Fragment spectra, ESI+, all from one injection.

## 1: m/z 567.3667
135.1166 380 C10H15+
191.1431 87 C13H19O+
275.1274 99 C16H19O4+
277.1441 82
285.1480 143 C18H21O3+
291.1580 105 C17H23O4+
293.1381 130 C16H21O5+
341.2108 146 C22H29O3+
355.1904 104 C22H27O4+
357.2049 250 C22H29O4+
359.2193 153 C22H31O4+
363.1799 177 C20H27O6+
373.2002 97 C22H29O5+
374.2038 118
375.2148 999 C22H31O5+
411.2515 98 C26H35O4+
413.2304 122 C25H33O5+
431.2411 85 C25H35O6+
443.2798 126 C27H39O5+
481.2909 122
499.3010 135
567.3629 378 precursor
What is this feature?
Ion formula probably C35H51O6+. Retention 558 s.

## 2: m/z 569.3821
209.0803 51 C11H13O4+
219.1013 98 C13H15O3+
221.0806 169 C12H13O4+
271.1318 50 C17H19O3+
275.1274 71 C16H19O4+
277.1429 255 C16H21O4+
283.1320 94 C18H19O3+
289.1431 96 C17H21O4+
293.1380 103 C16H21O5+
301.1430 126 C18H21O4+
323.1643 54 C21H23O3+
329.1743 79 C20H25O4+
339.1947 58 C22H27O3+
341.1741 211 C21H25O4+
345.2047 62 C21H29O4+
357.2052 185 C22H29O4+
359.1844 423 C21H27O5+
375.2154 121 C22H31O5+
377.1953 999 C21H29O6+
409.2362 66 C26H33O4+
427.2470 94 C26H35O5+
445.2568 69 C26H37O6+
Which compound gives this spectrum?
Ion C35H53O6+, likely [M+H]+ of C35H52O6; structure open. Retention 554 s.

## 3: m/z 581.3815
135.1166 218 C10H15+
221.0803 262 C12H13O4+
235.0961 221 C13H15O4+
287.1272 235 C17H19O4+
289.1429 432 C17H21O4+
291.1585 298 C17H23O4+
305.1382 290 C17H21O5+
307.1534 679 C17H23O5+
341.1743 212 C21H25O4+
343.1892 239 C21H27O4+
355.1903 418 C22H27O4+
359.1853 378 C21H27O5+
371.1852 242 C22H27O5+
373.1998 290 C22H29O5+
377.1952 583 C21H29O6+
389.1948 999 C22H29O6+
427.2466 227 C26H35O5+
439.2468 253 C27H35O5+
457.2581 280 C27H37O6+
509.3260 324 C32H45O5+
513.3204 259 C31H45O6+
581.3841 500 precursor
Annotation?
Ion formula probably C36H53O6+. Retention 555 s.

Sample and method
Source given for the study: soil microbial community
Acquired on: LTQ Orbitrap Velos Pro
Preparation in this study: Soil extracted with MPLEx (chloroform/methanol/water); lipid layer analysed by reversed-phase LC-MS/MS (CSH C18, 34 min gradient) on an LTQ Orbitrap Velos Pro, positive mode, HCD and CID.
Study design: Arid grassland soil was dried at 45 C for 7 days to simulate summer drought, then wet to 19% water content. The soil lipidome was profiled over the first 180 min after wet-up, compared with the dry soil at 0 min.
Sample: method: LC-MS/MS positive mode, reversed-phase lipidomics; time: 30 min after wet-up; treatment: rewetting with water to 19% gravimetric water; material: arid grassland soil
Study: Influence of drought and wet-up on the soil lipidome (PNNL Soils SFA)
Keywords: soil lipidomics, drought, wet-up
